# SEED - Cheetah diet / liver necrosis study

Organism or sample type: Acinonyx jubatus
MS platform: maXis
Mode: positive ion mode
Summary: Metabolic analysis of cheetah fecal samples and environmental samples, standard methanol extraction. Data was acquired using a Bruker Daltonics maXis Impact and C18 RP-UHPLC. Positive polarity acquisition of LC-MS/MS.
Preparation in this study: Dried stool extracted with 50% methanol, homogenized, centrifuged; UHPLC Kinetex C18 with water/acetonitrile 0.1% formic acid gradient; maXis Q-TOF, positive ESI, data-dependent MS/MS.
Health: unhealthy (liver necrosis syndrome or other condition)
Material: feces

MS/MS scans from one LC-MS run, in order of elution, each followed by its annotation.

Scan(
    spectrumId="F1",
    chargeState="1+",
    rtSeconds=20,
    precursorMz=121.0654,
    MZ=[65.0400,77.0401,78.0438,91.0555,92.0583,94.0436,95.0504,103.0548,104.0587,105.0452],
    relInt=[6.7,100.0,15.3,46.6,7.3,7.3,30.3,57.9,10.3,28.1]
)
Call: Level 4: C8H9O+.
Annotated peaks: 91.0555 = C7H7+ loss of CH2O | 95.0504 = C6H7O+ loss of C2H2 | 103.0548 = C8H7+ loss of H2O

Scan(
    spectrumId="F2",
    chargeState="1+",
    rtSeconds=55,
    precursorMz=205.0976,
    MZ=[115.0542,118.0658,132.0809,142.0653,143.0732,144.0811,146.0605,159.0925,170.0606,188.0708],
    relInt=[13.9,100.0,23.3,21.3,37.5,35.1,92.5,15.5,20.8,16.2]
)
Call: Neutral formula C11H12N2O2 ([M+H]+); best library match Tryptophan, SMILES NC(Cc1c[nH]c2ccccc12)C(=O)O.
Annotated peaks: 115.0542 = C9H7+ loss of C2H6N2O2 | 118.0658 = C8H8N+ (*c1c[nH]c2ccccc12) | 132.0809 = C9H10N+ (*Cc1c[nH]c2ccccc12) | 142.0653 = C10H8N+ loss of CH5NO2 | 143.0732 = C10H9N+• | 144.0811 = C10H10N+ loss of CH3NO2 | 146.0605 = C9H8NO+ loss of C2H5NO | 159.0925 = C10H11N2+ tryptophan immonium | 170.0606 = C11H8NO+ loss of H2O + NH3 | 188.0708 = C11H10NO2+ loss of NH3

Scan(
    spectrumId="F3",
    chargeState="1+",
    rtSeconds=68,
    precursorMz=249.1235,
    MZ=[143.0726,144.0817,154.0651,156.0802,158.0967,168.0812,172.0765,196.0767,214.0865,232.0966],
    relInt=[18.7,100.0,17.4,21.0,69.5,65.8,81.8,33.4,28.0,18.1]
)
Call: C13H17N2O3+; most likely C13H16N2O3 as [M+H]+. No structure assigned.
Ranked candidates for C13H16N2O3 [M+H]+: 26% 2-amino-3-[2-(2-hydroxyethyl)-1H-indol-3-yl]propanoic acid, NC(Cc1c(CCO)[nH]c2ccccc12)C(=O)O | 6% NC(CC12COCC1Nc1ccccc12)C(=O)O | 4% NC(CC12CCOC1Nc1ccccc12)C(=O)O | 4% NC(CC12OCCC1Nc1ccccc12)C(=O)O | 60% not listed
Annotated peaks: 143.0726 = C10H9N+• | 144.0817 = C10H10N+ loss of C3H7NO3 | 154.0651 = C11H8N+ loss of C2H9NO3 | 158.0967 = C11H12N+ loss of C2H5NO3 | 168.0812 = C12H10N+ loss of CH7NO3 | 172.0765 = C11H10NO+ loss of C2H7NO2 | 196.0767 = C13H10NO+ loss of 2 H2O + NH3 | 214.0865 = C13H12NO2+ loss of H2O + NH3 | 232.0966 = C13H14NO3+ loss of NH3

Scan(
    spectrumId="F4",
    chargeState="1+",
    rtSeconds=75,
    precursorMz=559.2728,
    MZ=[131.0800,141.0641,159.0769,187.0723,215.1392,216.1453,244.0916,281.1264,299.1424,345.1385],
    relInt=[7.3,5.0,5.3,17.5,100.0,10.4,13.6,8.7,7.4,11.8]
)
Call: C23H39N6O10+; most likely C23H38N6O10 as [M+H]+. No structure assigned. Class: Polypeptides.
Annotated peaks: 159.0769 = C6H11N2O3+ | 187.0723 = C7H11N2O4+ | 215.1392 = C10H19N2O3+ | 281.1264 = C12H17N4O4+ | 345.1385 = C8H21N6O9+

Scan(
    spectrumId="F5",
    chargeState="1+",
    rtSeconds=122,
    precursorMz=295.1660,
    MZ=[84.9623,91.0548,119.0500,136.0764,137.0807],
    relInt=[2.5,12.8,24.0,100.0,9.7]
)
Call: Level 2: H-Tyr-Leu-OH | C15H22N2O4 | [M+H]+ | CC(C)CC(NC(=O)C(N)Cc1ccc(O)cc1)C(=O)O Could also be H-Tyr-Ile-OH (CCC(C)C(NC(=O)C(N)Cc1ccc(O)cc1)C(=O)O).
Annotated peaks: 91.0548 = C7H7+ | 119.0500 = C8H7O+ loss of C7H16N2O3 | 136.0764 = C8H10NO+ loss of C7H13NO3

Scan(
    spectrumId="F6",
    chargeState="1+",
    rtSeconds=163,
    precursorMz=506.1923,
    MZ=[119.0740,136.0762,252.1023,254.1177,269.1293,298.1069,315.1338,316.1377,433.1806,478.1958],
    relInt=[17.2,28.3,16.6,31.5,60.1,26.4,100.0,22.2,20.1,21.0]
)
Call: C27H28N3O7+; most likely C27H27N3O7 as [M+H]+. No structure assigned. Class: Carboxylic acids and derivatives.
Ranked candidates for C27H27N3O7 [M+H]+: 14% NC1Cc2ccc(O)c(c2)Oc2ccc(cc2)CC(C(=O)O)NC(=O)C(Cc2ccc(O)cc2)NC1=O (in silico) | 3% NC1Cc2ccc(cc2)Oc2cc(ccc2O)CC(C(=O)O)N=C(O)C(Cc2ccc(O)cc2)N=C1O (in silico) | 83% not listed
Annotated peaks: 119.0740 = C8H9N+• | 136.0762 = C8H10NO+ | 252.1023 = C16H14NO2+ | 254.1177 = C16H16NO2+ | 269.1293 = C16H17N2O2+ | 298.1069 = C14H18O7+• | 315.1338 = C17H19N2O4+ loss of C10H9NO3

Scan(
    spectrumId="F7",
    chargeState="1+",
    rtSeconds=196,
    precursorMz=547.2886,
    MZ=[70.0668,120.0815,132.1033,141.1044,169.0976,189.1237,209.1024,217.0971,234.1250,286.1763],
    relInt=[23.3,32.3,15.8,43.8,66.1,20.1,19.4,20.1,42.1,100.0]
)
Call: C26H39N6O7+; most likely C26H38N6O7 as [M+H]+. No structure assigned.
Ranked candidates for C26H38N6O7 [M+H]+: 17% CC(NC(=O)C1CCCN1C(=O)C(Cc1ccccc1)NC(=O)C(N)CC(N)=O)C(=O)NC(C(=O)O)C(C)C (in silico) | 3% CC(C)CC(NC(=O)CNC(=O)C1CCCN1C(=O)C(Cc1ccccc1)NC(=O)C(N)CC(N)=O)C(=O)O (in silico) | 80% not listed
Annotated peaks: 120.0815 = C8H10N+ | 132.1033 = C6H14NO2+ | 169.0976 = C8H13N2O2+ | 189.1237 = C8H17N2O3+ | 209.1024 = C8H17O6+ | 217.0971 = C12H13N2O2+ | 234.1250 = C12H16N3O2+ | 286.1763 = C13H24N3O4+

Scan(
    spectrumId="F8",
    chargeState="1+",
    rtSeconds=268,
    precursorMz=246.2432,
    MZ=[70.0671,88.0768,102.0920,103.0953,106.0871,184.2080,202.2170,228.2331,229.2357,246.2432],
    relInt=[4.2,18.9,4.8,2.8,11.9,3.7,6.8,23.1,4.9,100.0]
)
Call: Ion formula C14H32NO2+; adduct and structure open.
Annotated peaks: 202.2170 = C12H28NO+ loss of C2H4O | 228.2331 = C14H30NO+ loss of H2O | 246.2432 = precursor

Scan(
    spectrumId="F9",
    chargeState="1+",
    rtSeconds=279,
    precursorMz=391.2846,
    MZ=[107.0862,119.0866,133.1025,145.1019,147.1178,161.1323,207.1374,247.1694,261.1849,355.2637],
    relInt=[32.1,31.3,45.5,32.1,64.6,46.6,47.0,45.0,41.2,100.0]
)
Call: Level 2: cholic acid | C24H40O5 | [M+H-H2O]+ | CC(CCC(=O)O)C1CCC2C3C(O)CC4CC(O)CCC4(C)C3CC(O)C12C.
Annotated peaks: 107.0862 = C8H11+ | 119.0866 = C9H11+ | 133.1025 = C10H13+ | 145.1019 = C11H13+ | 147.1178 = C11H15+ | 161.1323 = C12H17+ | 247.1694 = C16H23O2+ loss of C8H16O2 | 261.1849 = C17H25O2+ loss of C7H14O2 | 355.2637 = C24H35O2+ loss of 2 H2O

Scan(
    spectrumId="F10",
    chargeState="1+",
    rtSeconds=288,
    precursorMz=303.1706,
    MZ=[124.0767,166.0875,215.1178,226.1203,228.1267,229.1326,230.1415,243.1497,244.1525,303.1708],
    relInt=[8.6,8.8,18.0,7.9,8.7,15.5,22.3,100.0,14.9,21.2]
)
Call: Ion formula C17H23N2O3+; adduct and structure open.
Annotated peaks: 124.0767 = C7H10NO+ loss of C10H13NO2 | 166.0875 = C9H12NO2+ loss of C8H11NO | 215.1178 = C13H15N2O+ loss of C4H8O2 | 230.1415 = C14H18N2O+• | 243.1497 = C15H19N2O+ loss of C2H4O2 | 303.1708 = precursor

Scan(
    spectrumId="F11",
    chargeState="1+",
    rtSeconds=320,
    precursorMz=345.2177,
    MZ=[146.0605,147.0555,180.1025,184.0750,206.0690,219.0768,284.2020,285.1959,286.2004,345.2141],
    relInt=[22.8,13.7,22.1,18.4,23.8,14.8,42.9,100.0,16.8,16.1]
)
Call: C20H29N2O3+; most likely C20H28N2O3 as [M+H]+. No structure assigned.
Annotated peaks: 146.0605 = C9H8NO+ loss of C11H21NO2 | 147.0555 = C8H7N2O+ loss of C12H22O2 | 180.1025 = C10H14NO2+ loss of C10H15NO | 206.0690 = C10H10N2O3+• | 219.0768 = C11H11N2O3+ loss of C9H18 | 284.2020 = C19H26NO+ loss of CH3NO2 | 285.1959 = C18H25N2O+ loss of C2H4O2

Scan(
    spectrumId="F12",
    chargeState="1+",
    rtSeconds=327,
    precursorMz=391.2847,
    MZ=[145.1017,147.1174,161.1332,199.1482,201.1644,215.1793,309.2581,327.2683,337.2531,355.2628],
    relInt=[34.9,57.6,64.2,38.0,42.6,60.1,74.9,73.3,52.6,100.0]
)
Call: C24H38O4, seen as [M+H]+. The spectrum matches 12-Ketolithocholic acid, CC(CCC(=O)O)C1CCC2C3CCC4CC(O)CCC4(C)C3CC(=O)C12C (MSI level 2).
Annotated peaks: 145.1017 = C11H13+ | 147.1174 = C11H15+ | 161.1332 = C12H17+ | 199.1482 = C15H19+ loss of C9H20O4 | 201.1644 = C15H21+ loss of C9H18O4 | 215.1793 = C16H23+ loss of C8H16O4 | 309.2581 = C23H33+ loss of CH6O4 | 327.2683 = C23H35O+ loss of CH2O2 + H2O | 337.2531 = C24H33O+ loss of 3 H2O | 355.2628 = C24H35O2+ loss of 2 H2O

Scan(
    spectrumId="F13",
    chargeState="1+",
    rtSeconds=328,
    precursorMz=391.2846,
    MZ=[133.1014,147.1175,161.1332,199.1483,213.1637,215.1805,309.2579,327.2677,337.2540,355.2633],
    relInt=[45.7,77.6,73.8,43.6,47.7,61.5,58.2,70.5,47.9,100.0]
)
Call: Putatively 12-Ketolithocholic acid (C24H38O4, [M+H]+): CC(CCC(=O)O)C1CCC2C3CCC4CC(O)CCC4(C)C3CC(=O)C12C Stereochemistry is not determined.
Annotated peaks: 133.1014 = C10H13+ | 147.1175 = C11H15+ | 161.1332 = C12H17+ | 199.1483 = C15H19+ loss of C9H20O4 | 213.1637 = C16H21+ loss of C8H18O4 | 215.1805 = C16H23+ loss of C8H16O4 | 309.2579 = C23H33+ loss of CH6O4 | 327.2677 = C23H35O+ loss of CH2O2 + H2O | 337.2540 = C24H33O+ loss of 3 H2O | 355.2633 = C24H35O2+ loss of 2 H2O

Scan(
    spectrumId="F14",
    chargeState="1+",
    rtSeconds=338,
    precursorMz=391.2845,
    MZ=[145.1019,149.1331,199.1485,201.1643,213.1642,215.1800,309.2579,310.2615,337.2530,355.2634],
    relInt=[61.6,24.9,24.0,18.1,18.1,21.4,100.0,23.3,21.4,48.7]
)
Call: [M+H]+ of 12-Ketolithocholic acid (C24H38O4); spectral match. C(C)(CCC(=O)O)C1CCC2C3CCC4CC(O)CCC4(C)C3CC(=O)C12C.
Annotated peaks: 145.1019 = C11H13+ | 149.1331 = C11H17+ | 199.1485 = C15H19+ loss of C9H20O4 | 201.1643 = C15H21+ loss of C9H18O4 | 213.1642 = C16H21+ loss of C8H18O4 | 215.1800 = C16H23+ loss of C8H16O4 | 309.2579 = C23H33+ loss of CH6O4 | 337.2530 = C24H33O+ loss of 3 H2O | 355.2634 = C24H35O2+ loss of 2 H2O

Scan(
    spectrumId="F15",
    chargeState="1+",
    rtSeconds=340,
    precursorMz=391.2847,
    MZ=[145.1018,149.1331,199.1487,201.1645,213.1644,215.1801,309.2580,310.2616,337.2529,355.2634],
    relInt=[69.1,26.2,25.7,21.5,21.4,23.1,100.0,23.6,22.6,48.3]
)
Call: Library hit: 12-Ketolithocholic acid; C24H38O4; [M+H]+; C(=O)(O)CCC(C)C1CCC2C3CCC4CC(O)CCC4(C)C3CC(=O)C12C.
Annotated peaks: 145.1018 = C11H13+ | 149.1331 = C11H17+ | 199.1487 = C15H19+ loss of C9H20O4 | 201.1645 = C15H21+ loss of C9H18O4 | 213.1644 = C16H21+ loss of C8H18O4 | 215.1801 = C16H23+ loss of C8H16O4 | 309.2580 = C23H33+ loss of CH6O4 | 337.2529 = C24H33O+ loss of 3 H2O | 355.2634 = C24H35O2+ loss of 2 H2O

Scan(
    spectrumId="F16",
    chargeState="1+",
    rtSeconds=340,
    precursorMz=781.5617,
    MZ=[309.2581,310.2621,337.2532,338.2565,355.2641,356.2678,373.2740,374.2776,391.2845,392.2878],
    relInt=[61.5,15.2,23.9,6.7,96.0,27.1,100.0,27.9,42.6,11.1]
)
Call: Ion formula C48H77O8+; adduct and structure open.
Annotated peaks: 309.2581 = C23H33+ | 337.2532 = C24H33O+ | 355.2641 = C24H35O2+ | 373.2740 = C24H37O3+ | 391.2845 = C24H39O4+

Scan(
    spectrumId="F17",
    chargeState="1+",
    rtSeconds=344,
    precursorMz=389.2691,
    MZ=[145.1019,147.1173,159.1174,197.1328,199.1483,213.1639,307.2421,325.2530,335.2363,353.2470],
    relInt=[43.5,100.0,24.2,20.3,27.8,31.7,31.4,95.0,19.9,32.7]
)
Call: Ion formula C24H37O4+; adduct and structure open.
Annotated peaks: 145.1019 = C11H13+ | 147.1173 = C11H15+ | 159.1174 = C12H15+ | 197.1328 = C15H17+ loss of C9H20O4 | 199.1483 = C15H19+ loss of C9H18O4 | 213.1639 = C16H21+ loss of C8H16O4 | 307.2421 = C23H31+ loss of CH6O4 | 325.2530 = C23H33O+ loss of CH2O2 + H2O | 353.2470 = C24H33O2+ loss of 2 H2O

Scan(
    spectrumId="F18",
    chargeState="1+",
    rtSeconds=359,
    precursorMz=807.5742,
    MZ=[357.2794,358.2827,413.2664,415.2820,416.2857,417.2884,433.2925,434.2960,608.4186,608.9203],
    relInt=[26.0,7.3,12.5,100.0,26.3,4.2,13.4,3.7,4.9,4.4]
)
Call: Ion formula C48H80NaO8+; adduct and structure open.
Annotated peaks: 413.2664 = C24H38NaO4+ | 415.2820 = C24H40NaO4+

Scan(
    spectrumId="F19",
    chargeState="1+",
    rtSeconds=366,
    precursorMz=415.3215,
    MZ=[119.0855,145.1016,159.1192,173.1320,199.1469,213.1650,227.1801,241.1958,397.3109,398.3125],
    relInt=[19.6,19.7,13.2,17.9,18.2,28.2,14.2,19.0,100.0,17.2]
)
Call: Ion formula C27H43O3+; adduct and structure open. Class: Steroids and steroid derivatives.
Annotated peaks: 119.0855 = C9H11+ | 145.1016 = C11H13+ | 213.1650 = C16H21+ | 227.1801 = C17H23+ loss of C10H20O3 | 241.1958 = C18H25+ loss of C9H18O3 | 397.3109 = C27H41O2+ loss of H2O

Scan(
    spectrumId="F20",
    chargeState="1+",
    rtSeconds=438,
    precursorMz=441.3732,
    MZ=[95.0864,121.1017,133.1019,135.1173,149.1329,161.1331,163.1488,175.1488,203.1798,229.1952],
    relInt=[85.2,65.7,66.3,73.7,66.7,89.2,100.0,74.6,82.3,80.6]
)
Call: Level 2: Soyaspongenol C | C30H48O2 | [M+H]+ | CC1(C)C=CC2(C)CCC3(C)C(=CCC4C5(C)CCC(O)C(C)(CO)C5CCC43C)C2C1.
Annotated peaks: 95.0864 = C7H11+ | 121.1017 = C9H13+ | 133.1019 = C10H13+ | 135.1173 = C10H15+ | 149.1329 = C11H17+ | 161.1331 = C12H17+ | 163.1488 = C12H19+ | 175.1488 = C13H19+ | 203.1798 = C15H23+ | 229.1952 = C17H25+

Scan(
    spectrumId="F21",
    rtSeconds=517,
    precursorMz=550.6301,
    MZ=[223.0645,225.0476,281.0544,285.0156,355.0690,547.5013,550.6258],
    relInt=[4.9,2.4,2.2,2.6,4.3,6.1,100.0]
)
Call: Unknown.

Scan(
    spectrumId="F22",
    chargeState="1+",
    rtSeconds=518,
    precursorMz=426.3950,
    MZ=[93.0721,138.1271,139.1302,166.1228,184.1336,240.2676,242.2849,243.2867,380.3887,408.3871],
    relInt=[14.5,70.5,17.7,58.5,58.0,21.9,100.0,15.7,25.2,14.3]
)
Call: C26H52NO3+; most likely C26H51NO3 as [M+H]+. No structure assigned.
Ranked candidates for C26H51NO3 [M+H]+: 18% CCCCCCCCCCCCCCCCNC(=O)CCCCCCCCC(=O)O (in silico) | 82% not listed
Annotated peaks: 166.1228 = C10H16NO+ | 184.1336 = C10H18NO2+ | 242.2849 = C16H36N+ loss of C10H16O3 | 380.3887 = C25H50NO+ loss of CH2O2 | 408.3871 = C26H50NO2+ loss of H2O

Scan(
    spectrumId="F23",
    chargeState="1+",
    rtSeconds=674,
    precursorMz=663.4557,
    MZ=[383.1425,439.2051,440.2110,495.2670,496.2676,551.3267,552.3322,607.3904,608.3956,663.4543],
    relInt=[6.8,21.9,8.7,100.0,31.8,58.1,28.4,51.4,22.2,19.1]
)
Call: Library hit: Tris(2,4-di-tert-butylphenyl)phosphate; C42H63O4P; [M+H]+; CC(C)(C)c1ccc(OP(=O)(Oc2ccc(C(C)(C)C)cc2C(C)(C)C)Oc2ccc(C(C)(C)C)cc2C(C)(C)C)c(C(C)(C)C)c1.
Annotated peaks: 383.1425 = C22H24O4P+ | 439.2051 = C26H32O4P+ | 495.2670 = C30H40O4P+ loss of C12H24 | 607.3904 = C38H56O4P+ loss of C4H8 | 663.4543 = precursor
